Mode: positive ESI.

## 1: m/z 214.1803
55.0548 6 C4H7+ (loss of C8H17NO2)
67.0547 32 C5H7+ (loss of C7H17NO2)
69.0702 10 C5H9+ (loss of C7H15NO2)
74.0966 7
81.0701 50 C6H9+ (loss of C6H15NO2)
83.0856 9 C6H11+ (loss of C6H13NO2)
84.9600 20
85.0652 11 C5H9O+ (loss of C7H15NO)
95.0857 100 C7H11+ (loss of C5H13NO2)
97.0648 9 C6H9O+ (loss of C6H15NO)
97.1018 7 C7H13+ (loss of C5H11NO2)
109.1012 18 C8H13+ (loss of C4H11NO2)
119.0858 10 C9H11+ (loss of C3H13NO2)
137.1321 8 C10H17+ (loss of C2H7NO2)
149.9407 9
158.9274 19
161.1333 38 C12H17+ (loss of 2 H2O + NH3)
176.9392 20
179.1430 12 C12H19O+ (loss of H2O + NH3)
196.1701 6 C12H22NO+ (loss of H2O)
197.1540 6 C12H21O2+ (loss of NH3)
214.1816 6 C12H24NO2+ (precursor)
Annotation: Ion formula C12H24NO2+; adduct and structure open. It comes off at 256 s.

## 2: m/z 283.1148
76.0266 2
79.0544 4 C6H7+
81.0700 67 C6H9+
82.0735 3
118.1261 2
141.0905 3 C8H13O2+ (loss of C4H7NaO4)
162.1274 4
201.1116 11 C10H17O4+ (loss of C2H3NaO2)
223.0945 36 C10H16NaO4+ (loss of C2H4O2)
223.9956 2
231.9008 4
236.8784 4
259.8954 4
271.0567 2
283.1146 100 C12H20NaO6+ (precursor)
Annotation: Likely formula C12H20O6 ([M+Na]+, ion C12H20NaO6+). It comes off at 242 s.
Candidates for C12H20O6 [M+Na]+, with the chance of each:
2,2-bis(acetyloxymethyl)butyl acetate, CCC(COC(C)=O)(COC(C)=O)COC(C)=O 0.12
4,6-diacetyloxyhexyl acetate, CC(=O)OCCCC(CCOC(C)=O)OC(C)=O 0.11
4,5-diacetyloxyhexyl acetate, CC(=O)OCCCC(OC(C)=O)C(C)OC(C)=O 0.03
other 0.74

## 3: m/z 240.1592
50.9477 2
57.9395 2
76.9847 3
79.0545 4 C6H7+ (loss of C7H15NO3)
82.0649 3 C5H8N+ (loss of C8H14O3)
84.9597 4
93.0700 4 C7H9+ (loss of C6H13NO3)
95.0856 5 C7H11+ (loss of C6H11NO3)
96.0809 3 C6H10N+ (loss of C7H12O3)
107.0855 3 C8H11+ (loss of C5H11NO3)
123.1169 3 C9H15+ (loss of C4H7NO3)
127.1375 3
139.0754 22 C8H11O2+ (loss of C5H11NO)
150.1274 18 C10H16N+ (loss of C3H6O3)
157.0864 5 C8H13O3+ (loss of C5H9N)
162.1278 5 C11H16N+ (loss of C2H6O3)
184.0970 6 C9H14NO3+ (loss of C4H8)
194.1537 4 C12H20NO+ (loss of CH2O2)
240.1595 100 C13H22NO3+ (precursor)
Annotation: Ion formula C13H22NO3+; adduct and structure open. It comes off at 235 s.

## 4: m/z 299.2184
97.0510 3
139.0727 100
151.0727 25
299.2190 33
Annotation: Likely formula C13H26N6O2 ([M+H]+, ion C13H27N6O2+). It comes off at 246 s.
Candidates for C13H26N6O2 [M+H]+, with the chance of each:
2-N,4-N-bis(butoxymethyl)-1,3,5-triazine-2,4,6-triamine, CCCCOCNc1nc(N)nc(NCOCCCC)n1 0.42
2-N,2-N-bis(butoxymethyl)-1,3,5-triazine-2,4,6-triamine, CCCCOCN(COCCCC)c1nc(N)nc(N)n1 0.22
other 0.36

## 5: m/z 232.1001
58.9955 9 C2H3S+ (loss of C8H15NO3)
83.0856 5 C6H11+ (loss of C4H7NO3S)
84.9598 20
86.0013 4
86.0061 25 C3H4NS+ (loss of C7H14O3)
86.9900 8 C3H3OS+ (loss of C7H15NO2)
100.1120 8 C6H14N+ (loss of C4H4O3S)
105.0006 5 C3H5O2S+ (loss of C7H13NO)
110.0966 21 C7H12N+ (loss of C3H6O3S)
112.0217 5 C5H6NS+ (loss of C5H12O3)
132.0113 19 C4H6NO2S+ (loss of C6H12O)
140.1070 45 C8H14NO+ (loss of C2H4O2S)
141.1386 4
158.9281 6
168.0841 39 C9H14NS+ (loss of CH2O2 + H2O)
176.9384 8
186.0949 25 C9H16NOS+ (loss of CH2O2)
187.0789 21 C9H15O2S+ (loss of CH3NO)
204.1052 21 C9H18NO2S+ (loss of CO)
204.9328 4
214.0901 37 C10H16NO2S+ (loss of H2O)
232.1005 100 C10H18NO3S+ (precursor)
Annotation: Best ion formula, uncertain: C10H18NO3S+. It comes off at 208 s.
Candidates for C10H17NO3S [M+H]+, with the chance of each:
CCCCCC(=O)C1NC(C(=O)O)CS1 (in silico) 0.17
other 0.83

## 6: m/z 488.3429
57.9474 3
59.0496 43 C3H7O+
70.0654 5
84.0811 4
86.0965 6
87.0440 7 C4H7O2+
89.0598 100 C4H9O2+
101.0597 9 C5H9O2+
103.0754 46 C5H11O2+
133.0861 57 C6H13O3+
147.1019 38 C7H15O3+
177.1119 6 C8H17O4+
191.1284 6 C9H19O4+
273.7052 4
420.6543 4
448.2798 4
Annotation: Likely formula C22H46O10 ([M+NH4]+, ion C22H50NO10+). Likely class: Organooxygen compounds. It comes off at 210 s.
Candidates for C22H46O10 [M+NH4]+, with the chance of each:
CCCOCCOCCOCCOCCOCCOCCOCCOCCOCCOC 0.28
COCCOCCOCCOCCOCCOCCOCCOCCOCCOC(C)C 0.11
other 0.61

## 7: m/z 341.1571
71.0499 3 C4H7O+
73.9341 3
81.0701 7 C6H9+
83.0490 4 C5H7O+
93.0700 6 C7H9+
121.1013 18 C9H13+
135.8817 3
141.0901 3 C8H13O2+
143.0705 5 C7H11O3+ (loss of C8H15NaO4)
221.1148 5 C11H18NaO3+ (loss of C4H8O4)
281.1361 21 C13H22NaO5+ (loss of C2H4O2)
341.1574 100 C15H26NaO7+ (precursor)
Annotation: Likely formula C15H26O7 ([M+Na]+, ion C15H26NaO7+). It comes off at 226 s.

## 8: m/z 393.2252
54.9642 1
165.0886 1 C8H14NaO2+
366.9596 2
375.2144 34 C20H32NaO5+ (loss of H2O)
393.2256 100 C20H34NaO6+ (precursor)
Annotation: Ion formula C20H34NaO6+; adduct and structure open. It comes off at 232 s.
Candidates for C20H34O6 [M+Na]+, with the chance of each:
Kalmanol, CC1(O)CC2(O)CC(O)C3(O)C(CC(O)C3(C)C)C(C)(O)C3CCC1C32 0.23
grayanotoxin III, CC1(O)CC23CC(O)C4(O)C(CC(O)C4(C)C)C(C)(O)C2CCC1C3O 0.15
other 0.62

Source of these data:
Species: Mus musculus
Mass spectrometer: Q Exactive
Preparation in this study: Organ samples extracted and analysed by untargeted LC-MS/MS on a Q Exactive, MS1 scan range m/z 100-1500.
Material: brain
Sex: female
Title: ABX 3D Mouse Plates 22-28
Keywords: 3DMouse
Repository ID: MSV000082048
